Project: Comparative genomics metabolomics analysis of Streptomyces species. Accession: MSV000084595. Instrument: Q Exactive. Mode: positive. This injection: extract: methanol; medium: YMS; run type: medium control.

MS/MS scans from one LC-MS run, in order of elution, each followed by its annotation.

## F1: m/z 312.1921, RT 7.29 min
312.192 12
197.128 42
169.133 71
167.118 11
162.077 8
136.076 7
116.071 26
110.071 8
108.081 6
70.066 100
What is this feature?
C15H26N3O4+; most likely C15H25N3O4 as [M+H]+. No structure assigned. Estimated probability 0.98.
Ranked candidates for C15H25N3O4 [M+H]+: 48% Pro-Val-Pro, CC(C)C(NC(=O)C1CCCN1)C(=O)N1CCCC1C(=O)O | 52% other

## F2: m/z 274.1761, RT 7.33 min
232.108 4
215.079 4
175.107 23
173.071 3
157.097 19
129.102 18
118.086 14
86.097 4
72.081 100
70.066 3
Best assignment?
C12H24N3O4+; most likely C12H23N3O4 as [M+H]+. No structure assigned. Estimated probability 0.98.
Ranked candidates for C12H23N3O4 [M+H]+: 50% Val-Gly-Val, CC(C)C(N)C(=O)NCC(=O)NC(C(=O)O)C(C)C | 50% other

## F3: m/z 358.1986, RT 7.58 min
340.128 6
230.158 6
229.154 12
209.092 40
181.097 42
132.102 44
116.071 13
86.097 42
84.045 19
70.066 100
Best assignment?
C16H28N3O6+; most likely C16H27N3O6 as [M+H]+. No structure assigned. Estimated probability 0.96.
Ranked candidates for C16H27N3O6 [M+H]+: 15% Glu-Pro-Ile, CCC(C)C(NC(=O)C1CCCN1C(=O)C(N)CCC(=O)O)C(=O)O | 8% Glu-Pro-Leu, CC(C)CC(NC(=O)C1CCCN1C(=O)C(N)CCC(=O)O)C(=O)O | 6% Glu-Ile-Pro, CCC(C)C(NC(=O)C(N)CCC(=O)O)C(=O)N1CCCC1C(=O)O | 71% other

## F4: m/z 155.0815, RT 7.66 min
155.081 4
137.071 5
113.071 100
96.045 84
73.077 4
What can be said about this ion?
C7H11N2O2+; most likely C7H10N2O2 as [M+H]+. No structure assigned. Estimated probability 0.96.

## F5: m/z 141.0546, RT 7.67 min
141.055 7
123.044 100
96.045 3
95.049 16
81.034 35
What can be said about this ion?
C7H9O3+; most likely C7H8O3 as [M+H]+. No structure assigned. Estimated probability 0.95.

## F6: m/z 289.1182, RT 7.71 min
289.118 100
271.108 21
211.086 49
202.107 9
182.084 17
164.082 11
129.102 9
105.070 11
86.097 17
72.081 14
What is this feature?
C15H17N2O4+; most likely C15H16N2O4 as [M+H]+. No structure assigned. Estimated probability 0.92.

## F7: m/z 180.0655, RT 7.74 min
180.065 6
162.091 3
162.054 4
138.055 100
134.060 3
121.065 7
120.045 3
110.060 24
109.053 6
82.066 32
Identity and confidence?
C9H10NO3+; most likely C9H9NO3 as [M+H]+. No structure assigned. Estimated probability 0.96.
Ranked candidates for C9H9NO3 [M+H]+: 20% N-(4-hydroxyphenyl)-2-oxopropanamide, CC(=O)C(=O)Nc1ccc(O)cc1 | 3% N-(3-formyl-4-hydroxyphenyl)acetamide, CC(=O)Nc1ccc(O)c(C=O)c1 | 77% other

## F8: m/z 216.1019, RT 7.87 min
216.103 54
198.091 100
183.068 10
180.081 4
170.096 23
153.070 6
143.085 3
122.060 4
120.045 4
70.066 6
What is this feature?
C13H14NO2+; most likely C13H13NO2 as [M+H]+. No structure assigned. Estimated probability 0.95.

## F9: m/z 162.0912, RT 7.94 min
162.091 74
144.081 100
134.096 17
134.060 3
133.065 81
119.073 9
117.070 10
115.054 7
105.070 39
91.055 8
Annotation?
Ion formula C10H12NO+; adduct and structure open. Estimated probability 0.99.

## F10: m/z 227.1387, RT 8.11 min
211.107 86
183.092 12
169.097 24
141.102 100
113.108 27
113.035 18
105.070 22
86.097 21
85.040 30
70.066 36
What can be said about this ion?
C11H19N2O3+; most likely C11H18N2O3 as [M+H]+. No structure assigned. Estimated probability 0.95.

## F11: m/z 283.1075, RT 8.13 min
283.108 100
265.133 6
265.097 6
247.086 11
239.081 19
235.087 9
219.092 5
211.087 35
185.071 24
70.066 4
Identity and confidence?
C16H15N2O3+; most likely C16H14N2O3 as [M+H]+. No structure assigned. Estimated probability 0.85.

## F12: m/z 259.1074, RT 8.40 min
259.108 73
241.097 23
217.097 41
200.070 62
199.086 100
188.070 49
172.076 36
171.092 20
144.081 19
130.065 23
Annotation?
Ion formula C14H15N2O3+; adduct and structure open. Estimated probability 0.97.
Ranked candidates for C14H14N2O3 [M+H]+: 11% CC(=O)C(=O)C(=O)NCCc1c[nH]c2ccccc12 (in silico) | 89% other

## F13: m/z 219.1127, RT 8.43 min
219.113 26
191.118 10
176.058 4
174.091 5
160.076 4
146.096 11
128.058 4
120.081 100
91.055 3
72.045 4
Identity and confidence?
Ion formula C12H15N2O2+; adduct and structure open. Class: Carboxylic acids and derivatives. Estimated probability 1.00.
Ranked candidates for C12H14N2O2 [M+H]+: 46% Cyclo(L-Phe-Ala), CC1NC(=O)C(Cc2ccccc2)NC1=O | 54% other

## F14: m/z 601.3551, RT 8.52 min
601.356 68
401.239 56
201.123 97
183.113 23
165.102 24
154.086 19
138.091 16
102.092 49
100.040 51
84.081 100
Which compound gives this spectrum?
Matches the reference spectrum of deferrioxamine E. Formula C27H48N6O9, ion [M+H]+, structure O=C1CCC(=O)N(O)CCCCCNC(=O)CCC(=O)N(O)CCCCCNC(=O)CCC(=O)N(O)CCCCCN1.

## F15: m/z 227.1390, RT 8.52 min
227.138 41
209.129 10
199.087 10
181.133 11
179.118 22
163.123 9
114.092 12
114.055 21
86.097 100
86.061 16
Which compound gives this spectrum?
C11H19N2O3+; most likely C11H18N2O3 as [M+H]+. No structure assigned. Estimated probability 0.94.
Ranked candidates for C11H18N2O3 [M+H]+: 7% CC(C)CC1NC(=O)C2C(O)CCN2C1=O | 6% cyclo(L-Leu-L-4-Hyp), CC(C)CC1NC(=O)C2CC(O)CN2C1=O | 4% CC(C)CC1N=C(O)C2CCC(O)N2C1=O | 83% other

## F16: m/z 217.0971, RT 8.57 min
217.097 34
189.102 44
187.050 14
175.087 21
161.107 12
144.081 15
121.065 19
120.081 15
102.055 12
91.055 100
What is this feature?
Ion formula C12H13N2O2+; adduct and structure open. Estimated probability 0.99.

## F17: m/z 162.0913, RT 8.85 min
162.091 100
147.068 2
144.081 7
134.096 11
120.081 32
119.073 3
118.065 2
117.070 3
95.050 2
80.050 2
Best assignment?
Ion formula C10H12NO+; adduct and structure open. Estimated probability 1.00.

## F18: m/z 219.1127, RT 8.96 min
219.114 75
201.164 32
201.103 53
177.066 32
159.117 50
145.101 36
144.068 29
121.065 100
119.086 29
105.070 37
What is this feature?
C12H15N2O2+; most likely C12H14N2O2 as [M+H]+. No structure assigned. Estimated probability 0.84.
Ranked candidates for C12H14N2O2 [M+H]+: 8% N#CCCC(=O)NCCc1ccc(O)cc1 (in silico) | 4% N-Acetylserotonin, CC(=O)NCCc1c[nH]c2ccc(O)cc12 | 88% other

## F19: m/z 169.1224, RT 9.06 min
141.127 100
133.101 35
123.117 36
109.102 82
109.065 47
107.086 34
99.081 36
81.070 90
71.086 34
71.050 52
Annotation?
Formula only (level 4): ion C10H17O2+; adduct uncertain.

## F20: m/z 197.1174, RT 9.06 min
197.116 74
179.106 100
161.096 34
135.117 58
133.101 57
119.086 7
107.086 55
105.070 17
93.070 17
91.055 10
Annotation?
Level 2: Loliolide | C11H16O3 | [M+H]+ | CC1(C)CC(O)CC2(C)OC(=O)C=C12 No standard was run, so an isomer is possible.
